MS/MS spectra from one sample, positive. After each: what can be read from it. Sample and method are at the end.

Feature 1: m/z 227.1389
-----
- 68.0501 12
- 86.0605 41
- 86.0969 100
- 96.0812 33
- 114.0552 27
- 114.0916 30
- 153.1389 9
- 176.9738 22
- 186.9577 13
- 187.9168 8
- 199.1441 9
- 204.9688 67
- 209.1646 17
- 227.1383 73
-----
Ion C11H19N2O3+, likely [M+H]+ of C11H18N2O3; structure open. Estimated probability 0.98. It comes off at 0.9 min.
Peaks:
  68.0501 C4H6N+ (loss of C7H13NO3)
  86.0605 C4H8NO+ (loss of C7H11NO2)
  86.0969 C5H12N+ (loss of C6H7NO3)
  96.0812 C6H10N+ (loss of C5H9NO3)
  114.0552 C5H8NO2+ (loss of C6H11NO)
  114.0916 C6H12NO+ (loss of C5H7NO2)
  153.1389 C9H17N2+ (loss of C2H2O3)
  199.1441 C10H19N2O2+ (loss of CO)
  227.1383 C11H19N2O3+ precursor
Candidates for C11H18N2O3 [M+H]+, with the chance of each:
  10% CC(C)CC1NC(=O)C2C(O)CCN2C1=O
  4% cyclo(L-Leu-L-4-Hyp), CC(C)CC1NC(=O)C2CC(O)CN2C1=O
  3% CC(C)CC1N=C(O)C2CCC(O)N2C1=O
  83% other

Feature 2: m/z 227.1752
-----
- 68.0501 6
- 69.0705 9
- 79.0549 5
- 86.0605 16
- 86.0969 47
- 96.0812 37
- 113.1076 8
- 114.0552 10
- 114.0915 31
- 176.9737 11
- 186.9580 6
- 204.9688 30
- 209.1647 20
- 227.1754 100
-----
The ion is C12H23N2O2+. Estimated probability 0.98. It comes off at 0.9 min.
Peaks:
  68.0501 C4H6N+ (loss of C8H17NO2)
  69.0705 C5H9+ (loss of C7H14N2O2)
  79.0549 C6H7+ (loss of C6H16N2O2)
  86.0605 C4H8NO+ (loss of C8H15NO)
  86.0969 C5H12N+ (loss of C7H11NO2)
  96.0812 C6H10N+ (loss of C6H13NO2)
  113.1076 C6H13N2+ (loss of C6H10O2)
  114.0552 C5H8NO2+ (loss of C7H15N)
  114.0915 C6H12NO+ (loss of C6H11NO)
  209.1647 C12H21N2O+ (loss of H2O)
  227.1754 C12H23N2O2+ precursor

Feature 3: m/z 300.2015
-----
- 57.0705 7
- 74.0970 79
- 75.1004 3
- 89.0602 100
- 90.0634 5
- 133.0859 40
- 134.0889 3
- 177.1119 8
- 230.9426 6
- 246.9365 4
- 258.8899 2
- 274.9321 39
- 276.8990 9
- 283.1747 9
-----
The ion is C12H30NO7+. Estimated probability 1.00. It comes off at 1.3 min.
Peaks:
  57.0705 C4H9+
  89.0602 C4H9O2+
  133.0859 C6H13O3+ (loss of C6H17NO4)

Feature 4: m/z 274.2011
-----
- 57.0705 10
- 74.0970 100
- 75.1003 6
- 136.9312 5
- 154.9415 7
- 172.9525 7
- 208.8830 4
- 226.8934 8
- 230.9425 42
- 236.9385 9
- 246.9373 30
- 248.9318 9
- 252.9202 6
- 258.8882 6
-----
The ion is C14H28NO4+. Estimated probability 0.96. It comes off at 1.3 min.
Peaks:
  57.0705 C4H9+

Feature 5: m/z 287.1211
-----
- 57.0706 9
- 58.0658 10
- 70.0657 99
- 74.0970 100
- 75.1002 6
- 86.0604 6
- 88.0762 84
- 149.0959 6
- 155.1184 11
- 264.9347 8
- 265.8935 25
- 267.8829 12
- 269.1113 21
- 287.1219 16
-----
Best formula C16H18N2OS as [M+H]+; not identified further. It comes off at 1.5 min.
Peaks:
  57.0706 C4H9+
  58.0658 C3H8N+
  70.0657 C4H8N+
  74.0970 C4H12N+
  86.0604 C4H8NO+
  88.0762 C4H10NO+ (loss of C12H9NS)
  149.0959 C10H13O+ (loss of C6H6N2S)
  155.1184 C8H15N2O+ (loss of C8H4S)
  269.1113 C16H17N2S+ (loss of H2O)
  287.1219 C16H19N2OS+ precursor

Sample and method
Source given for the study: environmental samples
Mass spectrometer: Q Exactive HF
Preparation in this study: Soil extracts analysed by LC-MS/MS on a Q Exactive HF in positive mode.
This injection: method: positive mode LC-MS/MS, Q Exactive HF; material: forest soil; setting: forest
Data set: Tuebingen Forest Soil Meta-Metabolome
Accession: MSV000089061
